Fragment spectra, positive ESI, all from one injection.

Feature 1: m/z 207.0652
High [25-100%] | 91.055 [C7H7+ benzyl/tropylium]; 119.049 [C8H7O+ (loss of C3H4O3)]; 147.044 [C9H7O2+ coumaroyl acylium]; 175.039 [C10H7O3+ (loss of CH4O)]; 207.065 [C11H11O4+ (precursor)]
Mid [5-25%] | 65.039 [C5H5+]; 118.042; 132.021; 146.036; 149.024 [C8H5O3+ (loss of C3H6O)]; 157.040; 164.047; 179.070 [C10H11O3+ (loss of CO)]; 192.042 [C10H8O4+•]
Call: Sinapic acid, C11H12O5, [M+H-H2O]+, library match (level 2). SMILES COc1cc(C=CC(=O)O)cc(OC)c1O A positional isomer or stereoisomer could give the same spectrum. CE 27.5.

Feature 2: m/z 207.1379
High [25-100%] | 91.055 [C7H7+]; 105.070 [C8H9+]; 119.049 [C8H7O+ (loss of C5H12O)]; 119.086 [C9H11+ (loss of C4H8O2)]; 147.044; 147.117 [C11H15+ (loss of C2H4O2)]; 161.060; 175.039; 189.127 [C13H17O+ (loss of H2O)]; 207.138 [C13H19O2+ (precursor)]
Mid [5-25%] | 109.065 [C7H9O+ (loss of C6H10O)]; 121.102 [C9H13+ (loss of C4H6O2)]; 156.093 [C12H12+•]; 192.041
Call: The ion is C13H19O2+. CE 27.5.
Ranked candidates for C13H18O2 [M+H]+: 3,5,5-trimethyl-4-[(E)-3-oxobut-1-enyl]cyclohex-2-en-1-one, CC(=O)C=CC1C(C)=CC(=O)CC1(C)C, p=0.08; 4-Oxo-b-ionone, CC(=O)C=CC1=C(C)C(=O)CCC1(C)C, p=0.03; something else, p=0.89

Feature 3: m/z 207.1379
High [25-100%] | 67.055 [C5H7+]; 79.055 [C6H7+]; 81.071 [C6H9+]; 91.055 [C7H7+]; 93.070 [C7H9+]; 105.070 [C8H9+]; 147.117 [C11H15+ (loss of C2H4O2)]; 207.138 [C13H19O2+ (precursor)]
Mid [5-25%] | 95.050 [C6H7O+]; 107.086 [C8H11+]; 119.049 [C8H7O+ (loss of C5H12O)]; 119.086 [C9H11+ (loss of C4H8O2)]; 147.044; 171.117 [C13H15+ (loss of 2 H2O)]
Call: The ion is C13H19O2+. CE 27.5.

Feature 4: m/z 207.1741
High [25-100%] | 123.081 [C8H11O+ (loss of C6H12)]; 207.174 [C14H23O+ (precursor)]
Mid [5-25%] | 69.071 [C5H9+]; 81.071 [C6H9+]; 83.050 [C5H7O+]; 91.055 [C7H7+]; 93.070 [C7H9+]; 95.086 [C7H11+]; 105.070 [C8H9+]; 107.086 [C8H11+]; 119.086 [C9H11+ (loss of C5H12O)]; 133.101 [C10H13+ (loss of C4H10O)]; 147.117 [C11H15+ (loss of C3H8O)]; 189.164 [C14H21+ (loss of H2O)]
Call: The ion is C14H23O+. CE 27.5.

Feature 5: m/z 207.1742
High [25-100%] | 91.055 [C7H7+]; 93.070 [C7H9+]; 95.086 [C7H11+]; 105.070 [C8H9+]; 107.086 [C8H11+]; 119.086 [C9H11+ (loss of C5H12O)]; 133.101 [C10H13+ (loss of C4H10O)]; 135.117 [C10H15+ (loss of C4H8O)]; 147.117 [C11H15+ (loss of C3H8O)]; 189.164 [C14H21+ (loss of H2O)]; 207.174 [C14H23O+ (precursor)]
Mid [5-25%] | 81.071 [C6H9+]; 147.044; 151.112 [C10H15O+ (loss of C4H8)]
Call: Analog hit: Dihydrojasmonic Acid | CCCCCC1C(=O)CCC1CC(=O)O | [M+H-2H2O]+ | delta +30.0470 | +C2H6. Ion formula C14H23O+. The formula is firmer than the structure. CE 27.5.

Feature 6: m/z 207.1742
High [25-100%] | 81.071 [C6H9+]; 91.055 [C7H7+]; 93.070 [C7H9+]; 95.086 [C7H11+]; 105.070 [C8H9+]; 107.086 [C8H11+]; 119.086 [C9H11+ (loss of C5H12O)]; 121.101 [C9H13+ (loss of C5H10O)]; 133.101 [C10H13+ (loss of C4H10O)]; 135.117 [C10H15+ (loss of C4H8O)]; 147.117 [C11H15+ (loss of C3H8O)]; 189.163 [C14H21+ (loss of H2O)]; 207.175 [C14H23O+ (precursor)]
Mid [5-25%] | 115.964
Call: The ion is C14H23O+. CE 27.5.

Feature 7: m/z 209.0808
High [25-100%] | 55.055 [C4H7+]; 83.050 [C5H7O+]; 91.055 [C7H7+]; 93.070 [C7H9+]; 95.050 [C6H7O+]; 106.042 [C7H6O+•]; 107.086 [C8H11+]; 121.065 [C8H9O+ (loss of C3H4O3)]; 121.101 [C9H13+ (loss of C2O4)]; 149.060 [C9H9O2+ (loss of C2H4O2)]; 163.039 [C9H7O3+ (loss of C2H6O)]; 167.143; 177.055 [C10H9O3+ (loss of CH4O)]; 181.050 [C9H9O4+ (loss of C2H4)]
Call: The ion is C11H13O4+. CE 27.5.

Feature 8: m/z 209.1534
High [25-100%] | 165.127 [C11H17O+ (loss of C2H4O)]; 209.154 [C13H21O2+ (precursor)]
Mid [5-25%] | 69.034 [C4H5O+]; 81.034 [C5H5O+]; 81.071 [C6H9+]; 95.050 [C6H7O+]; 95.086 [C7H11+]; 107.086 [C8H11+]; 109.065 [C7H9O+]; 121.101 [C9H13+ (loss of C4H8O2)]; 123.081 [C8H11O+ (loss of C5H10O)]; 123.117 [C9H15+ (loss of C4H6O2)]; 149.096 [C10H13O+ (loss of C3H8O)]; 149.133 [C11H17+ (loss of C2H4O2)]
Call: The ion is C13H21O2+. CE 27.5.

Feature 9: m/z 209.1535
High [25-100%] | 95.086 [C7H11+]; 107.086 [C8H11+]; 121.101 [C9H13+ (loss of C4H8O2)]; 151.112 [C10H15O+ (loss of C3H6O)]; 191.143 [C13H19O+ (loss of H2O)]
Mid [5-25%] | 69.071 [C5H9+]; 81.071 [C6H9+]; 83.050 [C5H7O+]; 109.065 [C7H9O+]; 109.102 [C8H13+]; 133.101 [C10H13+ (loss of C3H8O2)]; 149.133 [C11H17+ (loss of C2H4O2)]; 173.133 [C13H17+ (loss of 2 H2O)]; 209.154 [C13H21O2+ (precursor)]
Call: The ion is C13H21O2+. CE 27.5.

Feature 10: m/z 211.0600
High [25-100%] | 94.042 [C6H6O+•]; 109.065 [C7H9O+]; 137.060 [C8H9O2+ (loss of C2H2O3)]; 211.060 [C10H11O5+ (precursor)]
Mid [5-25%] | 91.055 [C7H7+]; 95.050 [C6H7O+]; 123.044 [C7H7O2+ (loss of C3H4O3)]; 149.060 [C9H9O2+ (loss of CH2O3)]; 150.031 [C8H6O3+•]; 151.075; 165.055 [C9H9O3+ (loss of CH2O2)]; 167.070 [C9H11O3+ (loss of CO2)]; 179.070; 193.050 [C10H9O4+ (loss of H2O)]
Call: Likely formula C10H10O5 ([M+H]+, ion C10H11O5+). CE 27.5.

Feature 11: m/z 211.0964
High [25-100%] | 109.102 [C8H13+]; 123.044 [C7H7O2+ (loss of C4H8O2)]; 151.075 [C9H11O2+ (loss of C2H4O2)]; 179.070 [C10H11O3+ (loss of CH4O)]
Mid [5-25%] | 59.051; 67.055 [C5H7+]; 81.071 [C6H9+]; 95.086 [C7H11+]; 105.070 [C8H9+]; 107.086 [C8H11+]; 123.117 [C9H15+ (loss of C2O4)]; 135.117; 151.112; 167.070 [C9H11O3+ (loss of C2H4O)]
Call: The ion is C11H15O4+. CE 27.5.

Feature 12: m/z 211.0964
High [25-100%] | 123.044 [C7H7O2+ (loss of C4H8O2)]; 149.060 [C9H9O2+ (loss of C2H6O2)]; 167.070 [C9H11O3+ (loss of C2H4O)]; 179.070 [C10H11O3+ (loss of CH4O)]; 181.086 [C10H13O3+ (loss of CH2O)]
Mid [5-25%] | 91.055 [C7H7+]; 93.070 [C7H9+]; 95.050 [C6H7O+]; 103.055 [C8H7+]; 105.070 [C8H9+]; 121.065 [C8H9O+ (loss of C3H6O3)]; 151.075 [C9H11O2+ (loss of C2H4O2)]; 193.086 [C11H13O3+ (loss of H2O)]; 211.096 [C11H15O4+ (precursor)]
Call: The ion is C11H15O4+. CE 27.5.

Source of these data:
Species named by the depositors: Carya illinoinensis
Acquired on: Q Exactive
Data set: Reference metabolome of Carya illinoinensis, several tissues, redundant spectra removed
